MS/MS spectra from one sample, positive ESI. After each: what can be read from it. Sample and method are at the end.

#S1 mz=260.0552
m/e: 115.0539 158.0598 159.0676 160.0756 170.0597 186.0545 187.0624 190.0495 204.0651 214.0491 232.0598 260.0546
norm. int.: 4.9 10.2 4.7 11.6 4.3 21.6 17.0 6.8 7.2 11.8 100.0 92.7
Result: Likely formula C13H9NO5 ([M+H]+, ion C13H10NO5+). RT 56 s.
Peak assignments: 115.0539 C9H7+; 158.0598 C10H8NO+; 160.0756 C10H10NO+ (loss of C3O4); 170.0597 C11H8NO+ (loss of C2H2O4); 186.0545 C11H8NO2+ (loss of C2H2O3); 187.0624 C11H9NO2+•; 190.0495 C10H8NO3+ (loss of C3H2O2); 204.0651 C11H10NO3+ (loss of C2O2); 214.0491 C12H8NO3+ (loss of CH2O2); 232.0598 C12H10NO4+ (loss of CO); 260.0546 C13H10NO5+ (precursor)
Possible structures (probability): O=c1c2c([nH]c3c(O)c(O)ccc13)C1OC1C=C2O as [M+H]+ 0.08; 2,3,8,9-tetrahydroxy-5H-phenanthridin-6-one, O=c1[nH]c2cc(O)c(O)cc2c2cc(O)c(O)cc12 as [M+H]+ 0.05; N-phthaloyl-glutamic acid, O=C(O)CCC(C(=O)O)N1C(=O)c2ccccc2C1=O as [M+H-H2O]+ 0.05; none of these 0.82

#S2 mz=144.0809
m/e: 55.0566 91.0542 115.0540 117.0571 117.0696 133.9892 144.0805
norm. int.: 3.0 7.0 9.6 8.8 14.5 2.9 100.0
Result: Ion formula C10H10N+; adduct and structure open. RT 110 s.
Peak assignments: 91.0542 C7H7+ (loss of C3H3N); 115.0540 C9H7+ (loss of CH3N); 117.0571 C8H7N+•; 117.0696 C9H9+ (loss of HCN); 144.0805 C10H10N+ (precursor)

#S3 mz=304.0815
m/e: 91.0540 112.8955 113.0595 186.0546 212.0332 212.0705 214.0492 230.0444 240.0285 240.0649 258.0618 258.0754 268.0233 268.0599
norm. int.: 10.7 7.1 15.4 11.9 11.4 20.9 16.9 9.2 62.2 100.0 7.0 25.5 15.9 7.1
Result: Likely formula C15H13NO6 ([M+H]+, ion C15H14NO6+). RT 92 s.
Peak assignments: 91.0540 C7H7+; 113.0595 C6H9O2+; 186.0546 C11H8NO2+; 212.0705 C13H10NO2+ (loss of C2H4O4); 214.0492 C12H8NO3+ (loss of C3H6O3); 230.0444 C12H8NO4+ (loss of C3H6O2); 240.0649 C14H10NO3+ (loss of CH2O2 + H2O); 258.0754 C14H12NO4+ (loss of CH2O2); 268.0599 C15H10NO4+ (loss of 2 H2O)

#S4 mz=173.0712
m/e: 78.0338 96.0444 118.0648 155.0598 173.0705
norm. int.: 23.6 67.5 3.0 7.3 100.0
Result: Ion formula C10H9N2O+; adduct and structure open. RT 38 s.
Peak assignments: 78.0338 C5H4N+ (loss of C5H5NO); 96.0444 C5H6NO+ (loss of C5H3N); 118.0648 C8H8N+ (loss of C2HNO); 155.0598 C10H7N2+ (loss of H2O); 173.0705 C10H9N2O+ (precursor)

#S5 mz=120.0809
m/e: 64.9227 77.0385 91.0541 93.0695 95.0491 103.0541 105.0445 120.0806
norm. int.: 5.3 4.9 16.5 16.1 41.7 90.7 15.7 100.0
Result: Ion formula C8H10N+; adduct and structure open. RT 116 s.
Peak assignments: 77.0385 C6H5+ (loss of C2H5N); 91.0541 C7H7+ (loss of CH3N); 93.0695 C7H9+ (loss of HCN); 103.0541 C8H7+ (loss of NH3); 120.0806 C8H10N+ (precursor)

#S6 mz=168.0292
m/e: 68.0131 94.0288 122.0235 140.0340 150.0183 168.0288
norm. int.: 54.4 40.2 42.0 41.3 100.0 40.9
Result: Likely formula C7H5NO4 ([M+H]+, ion C7H6NO4+). RT 56 s.
Peak assignments: 68.0131 C3H2NO+; 94.0288 C5H4NO+ (loss of C2H2O3); 122.0235 C6H4NO2+ (loss of CH2O2); 140.0340 C6H6NO3+ (loss of CO); 150.0183 C7H4NO3+ (loss of H2O); 168.0288 C7H6NO4+ (precursor)
Possible structures for C7H5NO4 [M+H]+ (probability): N=C1C(=O)C=CC(O)=C1C(=O)O (in silico) 0.19; 6-amino-3,4-dioxocyclohexa-1,5-diene-1-carboxylic acid, NC1=CC(=O)C(=O)C=C1C(=O)O 0.04; none of these 0.77

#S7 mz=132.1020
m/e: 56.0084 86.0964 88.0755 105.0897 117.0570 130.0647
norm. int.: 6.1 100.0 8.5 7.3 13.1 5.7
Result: Likely formula C6H13NO2 ([M+H]+, ion C6H14NO2+). Likely class: Carboxylic acids and derivatives. RT 107 s.
Peak assignments: 86.0964 C5H12N+ (loss of CH2O2); 88.0755 C4H10NO+ (loss of C2H4O)
Possible structures for C6H13NO2 [M+H]+ (probability): Isoleucine, CCC(C)C(N)C(=O)O 0.23; Leucine, CC(C)CC(N)C(=O)O 0.06; none of these 0.71

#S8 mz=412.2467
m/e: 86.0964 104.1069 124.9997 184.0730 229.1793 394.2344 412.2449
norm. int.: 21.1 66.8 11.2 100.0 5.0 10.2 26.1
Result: LPC 10:0, C18H38NO7P, [M+H]+; lysophosphatidylcholine by its class-specific fragments. RT 37 s.
Peak assignments: 86.0964 C5H12N+; 104.1069 C5H14NO+; 124.9997 C2H6O4P+; 184.0730 C5H15NO4P+; 229.1793 C13H25O3+; 394.2344 C18H37NO6P+ (loss of H2O); 412.2449 C18H39NO7P+ (precursor)

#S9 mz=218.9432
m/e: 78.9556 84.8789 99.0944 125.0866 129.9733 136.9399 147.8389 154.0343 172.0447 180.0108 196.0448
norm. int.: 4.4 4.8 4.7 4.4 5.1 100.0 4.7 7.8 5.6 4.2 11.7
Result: Not annotated. RT 48 s.

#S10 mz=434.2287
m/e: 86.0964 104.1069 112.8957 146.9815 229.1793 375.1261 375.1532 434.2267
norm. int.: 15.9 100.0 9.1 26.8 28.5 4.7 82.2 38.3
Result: Lipid LPC 10:0 (C18H38NO7P, [M+Na]+), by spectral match. RT 38 s.
Peak assignments: 86.0964 C5H12N+; 104.1069 C5H14NO+; 146.9815 C2H5NaO4P+; 229.1793 C13H25O3+; 375.1532 C15H29NaO7P+ (loss of C3H9N); 434.2267 C18H38NNaO7P+ (precursor)

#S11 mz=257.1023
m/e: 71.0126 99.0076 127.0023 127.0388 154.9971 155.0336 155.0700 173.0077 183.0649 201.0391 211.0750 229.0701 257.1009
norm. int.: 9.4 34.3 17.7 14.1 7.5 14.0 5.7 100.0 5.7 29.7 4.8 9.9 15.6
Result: Best ion formula, uncertain: C12H17O6+. RT 35 s.
Peak assignments: 71.0126 C3H3O2+; 99.0076 C4H3O3+; 127.0023 C5H3O4+; 127.0388 C6H7O3+; 155.0336 C7H7O4+; 155.0700 C8H11O3+; 173.0077 C6H5O6+ (loss of C6H12); 183.0649 C9H11O4+ (loss of C3H6O2); 201.0391 C8H9O6+ (loss of C4H8); 229.0701 C10H13O6+ (loss of C2H4); 257.1009 C12H17O6+ (precursor)
Possible structures for C12H16O6 [M+H]+ (probability): diethyl 5-ethoxyfuran-2,3-dicarboxylate, CCOC(=O)c1cc(OCC)oc1C(=O)OCC 0.12; dipropan-2-yl (2S)-5-oxo-2H-furan-2,3-dicarboxylate, CC(C)OC(=O)C1=CC(=O)OC1C(=O)OC(C)C 0.05; none of these 0.83

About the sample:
Instrument: Thermo Fusion
Sample metadata: material: metabolite standards; method: positive ion mode; run type: standard
Project: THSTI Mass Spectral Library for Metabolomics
Tags: metabolomics, standards
Accession: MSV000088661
